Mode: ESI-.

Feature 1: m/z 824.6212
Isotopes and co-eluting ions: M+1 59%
59.0128 [2312]
60.9436 [873]
71.0130 [643]
78.9580 [2856]
89.0234 [1415]
101.0236 [806]
113.0241 [426] C5H5O3-
140.0112 [588]
168.0425 [999]
196.0382 [747] C5H11NO5P-
255.2330 [564] C16H31O2-
279.2335 [6968] C18H31O2-
281.2490 [10000] C18H33O2-
309.2807 [595] C20H37O2-
337.3115 [495] C22H41O2-
363.3295 [2524] C24H43O2-
365.3422 [2500]
702.1837 [634]
Assignment: Fragments are those of a phosphatidylethanolamine. Mass fits PE 42:3, C47H88NO8P, as [M-H]-. tR 12.2 min.

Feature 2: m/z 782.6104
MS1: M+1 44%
60.9418 [278]
78.9581 [518]
112.9849 [443]
140.0113 [378]
160.8417 [762]
281.2487 [297]
309.2805 [289]
335.2963 [10000] C22H39O2-
337.3118 [1229] C22H41O2-
446.3011 [285]
464.3161 [582] C23H47NO6P-
701.7850 [282]
782.6161 [229] C45H85NO7P- precursor
Assignment: Ion C45H85NO7P-, likely [M-H]- of C45H86NO7P; structure open. Class: Glycerophospholipids. tR 12.5 min.

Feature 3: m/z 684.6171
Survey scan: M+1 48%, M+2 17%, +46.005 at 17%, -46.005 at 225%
60.9418 [5220]
255.2311 [2683]
267.2336 [6406] C17H31O2-
339.3294 [4521] C22H43O2-
380.3542 [4419] C24H46NO2-
382.3695 [8311] C24H48NO2-
394.3710 [4304] C25H48NO2-
638.6102 [10000] C40H80NO4- (CH2O2 lost)
Assignment: The ion is C41H82NO6-. Class: Sphingolipids. tR 12.4 min.

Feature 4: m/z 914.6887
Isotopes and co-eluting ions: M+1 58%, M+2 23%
279.2333 [10000] C18H31O2-
281.2487 [1887]
301.7099 [611]
365.3464 [497]
367.3589 [3516] C24H47O2-
518.3617 [394]
690.3690 [349]
702.1165 [680]
702.4612 [379]
833.2514 [387]
854.6682 [373]
Assignment: PC 18:2_24:0, C50H96NO8P, [M+HCOO]-; phosphatidylcholine by its class-specific fragments. tR 12.7 min.

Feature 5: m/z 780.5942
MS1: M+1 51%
60.9448 [420]
78.9581 [433]
140.0111 [493]
196.0372 [370]
267.2704 [306]
333.2806 [10000] C22H37O2-
446.3045 [365]
464.3153 [629] C23H47NO6P-
701.9269 [245]
Assignment: Ion C45H83NO7P-, likely [M-H]- of C45H84NO7P; structure open. Class: Glycerophospholipids. tR 12.1 min.

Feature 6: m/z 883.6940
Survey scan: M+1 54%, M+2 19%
78.9581 [10000]
97.0106 [764]
168.0427 [7266] C8H8O4-•
209.9100 [448]
351.2130 [475] C27H27-
431.2291 [608]
702.5369 [990]
823.6719 [3608] C48H92N2O6P- (C2H4O2 lost)
844.0340 [542]
Assignment: Level 3: SM 44:3;O2 | C49H95N2O6P | [M+HCOO]-. Only the total of carbons and double bonds is known. tR 12.1 min.

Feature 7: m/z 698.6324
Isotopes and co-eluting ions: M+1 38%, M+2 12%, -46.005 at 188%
60.9495 [4026]
269.2493 [2722] C17H33O2-
281.2491 [10000] C18H33O2-
301.7077 [6240]
338.3445 [2700] C22H44NO-
339.3291 [5771] C22H43O2-
364.3563 [3198]
380.3536 [3318] C24H46NO2-
382.3694 [9570] C24H48NO2-
394.3712 [7534] C25H48NO2-
652.6246 [7163]
Assignment: The ion is C42H84NO6-. Class: Sphingolipids. tR 12.6 min.

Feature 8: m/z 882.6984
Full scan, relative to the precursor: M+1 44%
78.9582 [523]
168.0432 [420] C4H11NO4P-
224.0711 [262]
253.2194 [210]
255.2338 [358]
281.2491 [10000] C18H33O2-
309.2819 [451] C20H37O2-
393.3749 [3118] C26H49O2-
701.6324 [201]
Assignment: The ion is C51H97NO8P-. This ion alone may not settle the call. tR 13.0 min.

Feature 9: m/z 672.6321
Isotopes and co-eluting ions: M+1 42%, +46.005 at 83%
60.9441 [658]
60.9471 [1371]
95.9869 [614]
182.8127 [768]
237.2226 [4143] C16H29O-
263.2399 [2142] C18H31O-
307.7814 [660]
373.3513 [1716]
390.3769 [1816] C26H48NO-
391.3611 [1864] C26H47O2-
416.3912 [10000] C28H50NO-
435.6505 [740]
577.5766 [826] C42H73- (C2H9NO3 lost)
672.6340 [2939] C44H82NO3- precursor
Assignment: [M-H]- of Cer 44:3;O2, C44H83NO3. tR 12.8 min.

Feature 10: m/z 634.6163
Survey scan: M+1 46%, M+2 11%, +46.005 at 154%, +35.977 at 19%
60.9491 [1416]
214.9528 [2998]
214.9793 [6948]
223.2079 [1848] C15H27O-
237.2229 [2087] C16H29O-
249.2238 [1437] C17H29O-
251.2388 [4224] C17H31O-
277.2537 [1826]
321.3176 [3716] C22H41O-
335.3318 [1970]
338.3441 [2008] C22H44NO-
349.3483 [1533] C24H45O-
352.3604 [1882] C23H46NO-
364.3599 [10000] C24H46NO-
378.3756 [6938] C25H48NO-
392.3901 [5176] C26H50NO-
604.6041 [1913] C40H78NO2- (CH2O lost)
634.6169 [8799] C41H80NO3- precursor
Assignment: Ion C41H80NO3-, likely [M-H]- of C41H81NO3; structure open. Class: Sphingolipids. tR 12.9 min.

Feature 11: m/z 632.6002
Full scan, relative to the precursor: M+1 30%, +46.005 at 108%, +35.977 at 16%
60.9480 [1028]
214.9677 [5874]
214.9930 [698]
223.2068 [3691] C15H27O-
249.2227 [1771] C17H29O-
249.8033 [456]
252.2339 [438] C16H30NO-
294.2813 [405] C19H36NO-
347.3340 [1897] C24H43O-
362.3444 [710] C24H44NO-
364.3601 [1715] C24H46NO-
365.3433 [950] C24H45O2-
390.3750 [10000] C26H48NO-
406.3731 [1176]
584.5765 [671]
600.5703 [596]
602.5850 [648]
632.6016 [4309] C41H78NO3- precursor
Assignment: Ion C41H78NO3-, likely [M-H]- of C41H79NO3; structure open. Class: Sphingolipids. tR 12.3 min.

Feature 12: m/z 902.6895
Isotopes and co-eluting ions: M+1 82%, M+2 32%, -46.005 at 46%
78.9581 [1927]
101.0895 [867]
175.0176 [853] C6H8O4P-
253.2191 [1748] C16H29O2-
255.2346 [1659] C16H31O2-
267.2344 [6294] C17H31O2-
281.2498 [10000] C18H33O2-
353.3437 [3999] C23H45O2-
367.3589 [1899] C24H47O2-
548.8420 [1053]
702.2961 [1606]
702.4254 [2009]
842.6739 [1261]
892.7952 [955]
Assignment: [M+HCOO]- of PC 41:1, C49H96NO8P (rule-based lipid annotation). tR 13.0 min.

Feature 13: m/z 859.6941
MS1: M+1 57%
60.9435 [1674]
60.9468 [1699]
78.9581 [10000]
168.0429 [6938] C8H8O4-•
301.7092 [1595]
529.7286 [740]
702.2266 [1432]
799.6733 [5293] C46H92N2O6P- (C2H4O2 lost)
Assignment: SM 42:1;O2, C47H95N2O6P, [M+HCOO]-; sphingomyelin by its class-specific fragments. tR 12.8 min.

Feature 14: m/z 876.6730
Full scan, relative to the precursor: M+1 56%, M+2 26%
60.9464 [1558]
78.9581 [1454]
89.0234 [872]
98.1219 [1118]
168.0422 [863]
169.0459 [727]
241.2177 [958] C15H29O2-
255.2333 [10000] C16H31O2-
353.3435 [4060] C23H45O2-
702.5601 [1488]
816.6529 [810] C46H91NO8P- (C2H4O2 lost)
Assignment: [M+HCOO]- of PC 16:0_23:0, C47H94NO8P (rule-based lipid annotation). tR 12.9 min.

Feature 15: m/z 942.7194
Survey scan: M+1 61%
78.9581 [581]
153.1665 [209]
168.0429 [425]
281.2490 [10000] C18H33O2-
301.7041 [659]
309.2801 [598] C20H37O2-
336.2912 [246]
393.3751 [3210] C26H49O2-
451.3456 [260]
702.2170 [332]
705.3362 [241]
882.6938 [388]
916.4949 [256]
Assignment: Fragments are those of a phosphatidylcholine. Mass fits PC 18:1_26:1, C52H100NO8P, as [M+HCOO]-. tR 13.0 min.

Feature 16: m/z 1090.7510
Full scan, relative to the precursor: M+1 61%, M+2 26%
78.9581 [1787]
79.9220 [882]
168.0431 [1650] C4H11NO4P-
229.1957 [1439]
272.0699 [1125] C11H15NO5P-
273.0009 [1091]
283.2431 [5571]
327.2333 [9810]
368.0774 [1043] C12H19NO10P-
382.1756 [933]
446.3694 [1072]
495.4212 [10000]
720.5043 [1625] C48H66NO4-
770.3309 [1091]
Assignment: [M+HCOO]- of PC 56:12, C64H104NO8P. tR 12.1 min.

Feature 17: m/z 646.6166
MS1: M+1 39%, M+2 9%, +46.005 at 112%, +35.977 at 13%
60.9470 [854]
164.8352 [396]
237.2230 [3567] C16H29O-
263.2392 [2098] C18H31O-
266.2506 [695] C17H32NO-
268.2657 [380]
347.3327 [2620] C24H43O-
364.3605 [2329] C24H46NO-
365.3430 [1595] C24H45O2-
390.3755 [10000] C26H48NO-
406.3695 [1249] C26H48NO2-
476.0907 [411]
598.5911 [1061]
614.5911 [561] C41H76NO2- (CH4O lost)
616.6025 [1266]
646.6178 [3445] C42H80NO3- precursor
Assignment: The ion is C42H80NO3-. Class: Sphingolipids. tR 12.7 min.

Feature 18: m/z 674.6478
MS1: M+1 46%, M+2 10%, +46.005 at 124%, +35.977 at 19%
60.9463 [774]
237.2227 [3501] C16H29O-
255.2340 [494] C16H31O2-
263.2389 [2156] C18H31O-
266.2513 [527] C17H32NO-
280.2654 [1040] C18H34NO-
365.3766 [527]
375.3640 [2710] C26H47O-
391.3985 [640]
392.3900 [1586] C26H50NO-
393.3743 [1541] C26H49O2-
418.4064 [10000] C28H52NO-
434.4025 [947] C28H52NO2-
479.7341 [479]
626.6277 [552] C43H80NO- (CH4O2 lost)
642.6086 [583]
644.6367 [669] C43H82NO2- (CH2O lost)
674.6474 [4067] C44H84NO3- precursor
Assignment: The ion is C44H84NO3-. Class: Sphingolipids. tR 13.2 min.

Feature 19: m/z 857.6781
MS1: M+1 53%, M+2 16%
60.9437 [1039]
60.9468 [1179]
78.9581 [10000]
154.0110 [723]
168.0427 [7725] C8H8O4-•
253.1021 [673] C13H18O3P-
261.8134 [693]
701.5346 [1109]
701.6573 [1197]
797.6547 [4856] C46H90N2O6P- (C2H4O2 lost)
Assignment: sphingomyelin; SM 42:2;O2; C47H93N2O6P; [M+HCOO]-. tR 12.1 min.

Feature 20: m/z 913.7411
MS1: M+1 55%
78.9581 [10000]
147.1843 [461]
168.0428 [8618] C8H8O4-•
249.8828 [534]
301.7044 [1272]
597.8223 [551]
702.4968 [772]
853.7161 [4517]
Assignment: Fragments are those of a sphingomyelin. Mass fits SM 46:2;O2, C51H101N2O6P, as [M+HCOO]-. tR 13.1 min.

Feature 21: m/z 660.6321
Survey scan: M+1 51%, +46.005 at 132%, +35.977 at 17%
51.9994 [419]
60.9442 [751]
207.0462 [435]
251.2386 [3311] C17H31O-
253.2539 [476] C17H33O-
277.2538 [2285] C19H33O-
294.2812 [1307] C19H36NO-
337.3484 [485] C23H45O-
347.3329 [2698] C24H43O-
364.3604 [1967] C24H46NO-
365.3433 [1799] C24H45O2-
390.3746 [10000] C26H48NO-
406.3710 [1019] C26H48NO2-
418.4075 [1010] C28H52NO-
432.0097 [521]
612.6080 [632]
630.6193 [804]
660.6322 [5566] C43H82NO3- precursor
Assignment: The ion is C43H82NO3-. Class: Sphingolipids. tR 12.9 min.

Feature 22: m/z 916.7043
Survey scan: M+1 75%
78.9574 [557]
253.2202 [671]
255.2332 [467] C16H31O2-
281.2491 [10000] C18H33O2-
367.3590 [3269] C24H47O2-
442.1989 [437]
515.7200 [445]
702.8565 [908]
814.1996 [508]
856.6831 [999] C49H95NO8P- (C2H4O2 lost)
Assignment: [M+HCOO]- of PC 18:1_24:0, C50H98NO8P (rule-based lipid annotation). tR 13.2 min.

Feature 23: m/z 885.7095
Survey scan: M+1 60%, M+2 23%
78.9580 [10000]
100.0335 [463]
168.0427 [7632] C8H8O4-•
234.0721 [469]
258.2368 [455]
295.2601 [460]
301.7103 [912]
395.4436 [600]
646.0424 [588]
702.1439 [916]
825.6887 [4636] C48H94N2O6P- (C2H4O2 lost)
Assignment: [M+HCOO]- of SM 44:2;O2, C49H97N2O6P (rule-based lipid annotation). tR 12.6 min.

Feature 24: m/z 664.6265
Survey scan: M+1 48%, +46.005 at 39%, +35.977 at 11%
60.9432 [2131]
222.8585 [832]
225.2232 [1272] C15H29O-
255.2334 [2788] C16H31O2-
267.2335 [8677] C17H31O2-
280.2654 [1193] C18H34NO-
325.1976 [828]
364.3610 [3557] C24H46NO-
365.3445 [6089] C24H45O2-
390.3752 [1967] C26H48NO-
406.3710 [3955] C26H48NO2-
408.3858 [10000] C26H50NO2-
420.3865 [6777] C27H50NO2-
424.3774 [898]
616.2009 [814]
628.6074 [1562] C42H78NO2- (2 H2O lost)
652.8052 [848]
664.6316 [4995] C42H82NO4- precursor
Assignment: The ion is C42H82NO4-. Class: Sphingolipids. tR 12.3 min.

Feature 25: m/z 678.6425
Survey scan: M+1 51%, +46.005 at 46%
60.9469 [2030]
129.0172 [817]
239.2388 [1553] C16H31O-
267.2320 [1037]
269.2496 [2612] C17H33O2-
281.2488 [10000] C18H33O2-
364.3603 [3865] C24H46NO-
365.3429 [5898] C24H45O2-
390.3746 [3152] C26H48NO-
406.3714 [4541] C26H48NO2-
408.3854 [7148] C26H50NO2-
420.3849 [6299] C27H50NO2-
453.8866 [762]
610.1645 [867]
678.6433 [4934] C43H84NO4- precursor
Assignment: Best ion formula, uncertain: C43H84NO4-. This ion alone may not settle the call. tR 12.5 min.

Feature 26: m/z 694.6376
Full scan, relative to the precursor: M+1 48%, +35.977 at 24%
60.9429 [2203]
88.0392 [1581]
255.2328 [930]
267.2332 [1666] C17H31O2-
269.2495 [2537] C17H33O2-
281.2486 [2986]
301.7040 [1731]
312.3647 [860] C21H46N-
335.3330 [7534] C23H43O-
349.3483 [879] C24H45O-
380.3524 [1714]
381.3389 [6987] C24H45O3-
395.3549 [1025] C25H47O3-
424.3795 [3057]
436.3798 [2935] C27H50NO3-
498.1345 [908]
637.9324 [815]
694.6378 [10000] C43H84NO5- precursor
Assignment: The ion is C43H84NO5-. Class: Sphingolipids. tR 12.4 min.

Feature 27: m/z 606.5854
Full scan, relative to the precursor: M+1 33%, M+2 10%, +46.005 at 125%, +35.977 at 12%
60.9257 [760]
215.0347 [5527]
223.2067 [3286]
249.2222 [2053]
251.2389 [511] C17H31O-
252.2347 [607] C16H30NO-
293.2852 [571] C20H37O-
301.7093 [614]
321.3175 [2421] C22H41O-
336.3275 [2413] C22H42NO-
338.3438 [2019] C22H44NO-
339.3276 [1285] C22H43O2-
364.3596 [10000] C24H46NO-
380.3550 [1241] C24H46NO2-
558.5640 [876] C38H72NO- (CH4O2 lost)
574.5556 [715]
576.5740 [1312] C38H74NO2- (CH2O lost)
606.5854 [5176] C39H76NO3- precursor
Assignment: Ion C39H76NO3-, likely [M-H]- of C39H77NO3; structure open. Class: Sphingolipids. tR 12.4 min.

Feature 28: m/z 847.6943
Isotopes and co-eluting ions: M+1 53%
60.9436 [1027]
78.9581 [10000]
152.9954 [595]
159.0465 [515] C10H7O2-
168.0429 [8857] C8H8O4-•
169.9593 [590]
271.7857 [566]
473.4063 [641]
702.4705 [728]
742.9690 [667]
787.6706 [5527] C45H92N2O6P- (C2H4O2 lost)
Assignment: Level 3: SM 41:0;O2 | C46H95N2O6P | [M+HCOO]-. tR 12.7 min.

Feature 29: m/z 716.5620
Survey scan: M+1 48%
60.9452 [376]
78.9581 [496]
140.0109 [267]
196.0382 [257]
241.2177 [234]
255.2330 [1603]
269.2491 [10000] C17H33O2-
281.2502 [295]
283.2647 [211]
464.3183 [390]
701.6154 [215]
716.5647 [243] C40H79NO7P- precursor
Assignment: Ion C40H79NO7P-, likely [M-H]- of C40H80NO7P; structure open. Class: Glycerophospholipids. tR 12.1 min.

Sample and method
Species: Danio rerio
MS platform: Thermo Q Exactive HF-X Orbitrap
Preparation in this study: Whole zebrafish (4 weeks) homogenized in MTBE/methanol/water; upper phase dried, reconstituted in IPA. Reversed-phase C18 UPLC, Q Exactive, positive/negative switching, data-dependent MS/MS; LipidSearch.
Genotype: wild type
Method: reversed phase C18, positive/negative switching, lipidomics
Material: muscle
Time: 4 weeks
This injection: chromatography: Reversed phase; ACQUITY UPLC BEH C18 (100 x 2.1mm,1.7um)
Study: Lipidomics of Tango2 Deficient and Wildtype Zebrafish Muscle Tissue
